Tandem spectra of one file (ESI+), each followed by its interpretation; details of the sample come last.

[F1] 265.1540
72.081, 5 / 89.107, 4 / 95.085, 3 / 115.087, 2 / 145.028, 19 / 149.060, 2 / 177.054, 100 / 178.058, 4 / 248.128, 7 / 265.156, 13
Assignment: Neutral formula C14H20N2O3 ([M+H]+); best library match Feruloylputrescine, SMILES COc1cc(C=CC(=O)NCCCCN)ccc1O. Compound class: Phenylpropanoids and polyketides > Cinnamic acids and derivatives. Retention time: 228 s.
Peaks: 72.081 C4H10N+ (piece *CCCCN) | 89.107 C4H13N2+ (piece *NCCCCN) | 115.087 C5H11N2O+ (piece *C(=O)NCCCCN) | 145.028 C9H5O2+ | 177.054 C10H9O3+ feruloyl acylium | 248.128 C14H18NO3+ | 265.156 precursor

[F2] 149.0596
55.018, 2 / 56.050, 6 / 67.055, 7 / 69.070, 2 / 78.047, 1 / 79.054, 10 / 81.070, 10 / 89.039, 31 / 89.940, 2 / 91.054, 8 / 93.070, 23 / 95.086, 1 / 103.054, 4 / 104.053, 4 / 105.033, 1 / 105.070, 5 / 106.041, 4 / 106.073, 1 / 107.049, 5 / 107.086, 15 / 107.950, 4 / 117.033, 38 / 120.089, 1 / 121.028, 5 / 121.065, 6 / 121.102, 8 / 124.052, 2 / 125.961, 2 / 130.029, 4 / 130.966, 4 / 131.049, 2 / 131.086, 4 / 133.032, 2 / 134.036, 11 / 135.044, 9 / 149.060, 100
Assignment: Ion formula probably C9H9O2+. Confidence 0.88. Retention time: 228 s.
Peaks: 67.055 C5H7+ | 79.054 C6H7+ | 89.039 C7H5+ | 91.054 C7H7+ | 93.070 C7H9+ | 103.054 C8H7+ | 105.070 C8H9+ | 106.041 C7H6O+• | 107.049 C7H7O+ | 117.033 C8H5O+ | 121.028 C7H5O2+ | 121.065 C8H9O+ | 131.049 C9H7O+ | 134.036 C8H6O2+• | 135.044 C8H7O2+ | 149.060 precursor

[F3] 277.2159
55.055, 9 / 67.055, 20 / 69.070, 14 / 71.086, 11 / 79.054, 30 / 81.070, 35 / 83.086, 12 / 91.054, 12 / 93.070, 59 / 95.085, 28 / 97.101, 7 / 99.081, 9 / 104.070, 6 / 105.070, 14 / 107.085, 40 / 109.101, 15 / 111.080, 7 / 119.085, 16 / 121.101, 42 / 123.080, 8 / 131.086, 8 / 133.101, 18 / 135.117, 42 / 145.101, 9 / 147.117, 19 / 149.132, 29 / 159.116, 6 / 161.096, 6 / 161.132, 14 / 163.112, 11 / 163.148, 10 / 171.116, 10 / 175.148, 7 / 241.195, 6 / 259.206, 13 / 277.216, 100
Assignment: Ion formula C18H29O2+; adduct and structure open. Confidence 1.00. Retention time: 230 s.
Peaks: 55.055 C4H7+ | 67.055 C5H7+ | 69.070 C5H9+ | 71.086 C5H11+ | 79.054 C6H7+ | 81.070 C6H9+ | 83.086 C6H11+ | 91.054 C7H7+ | 93.070 C7H9+ | 95.085 C7H11+ | 97.101 C7H13+ | 99.081 C6H11O+ | 105.070 C8H9+ | 107.085 C8H11+ | 109.101 C8H13+ | 111.080 C7H11O+ | 119.085 C9H11+ | 121.101 C9H13+ | 123.080 C8H11O+ | 131.086 C10H11+ | 133.101 C10H13+ | 135.117 C10H15+ | 145.101 C11H13+ | 147.117 C11H15+ | 149.132 C11H17+ | 159.116 C12H15+ | 161.096 C11H13O+ | 161.132 C12H17+ | 163.112 C11H15O+ | 163.148 C12H19+ | 175.148 C13H19+ | 241.195 C18H25+ | 259.206 C18H27O+ | 277.216 precursor

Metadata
Source: Mus musculus
MS platform: Q Exactive
Preparation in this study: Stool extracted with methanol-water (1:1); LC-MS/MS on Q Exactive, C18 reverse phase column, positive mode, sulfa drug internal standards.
Strain: C57BL/6N
Extract: methanol-water (1:1)
Sleep: sleep deprivation
Method: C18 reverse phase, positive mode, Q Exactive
Treatment: MV
Time: post stress
Latitude and longitude as deposited: 42.06 N, 87.67 W
Material: stool
Study: ONR Primary - Stool
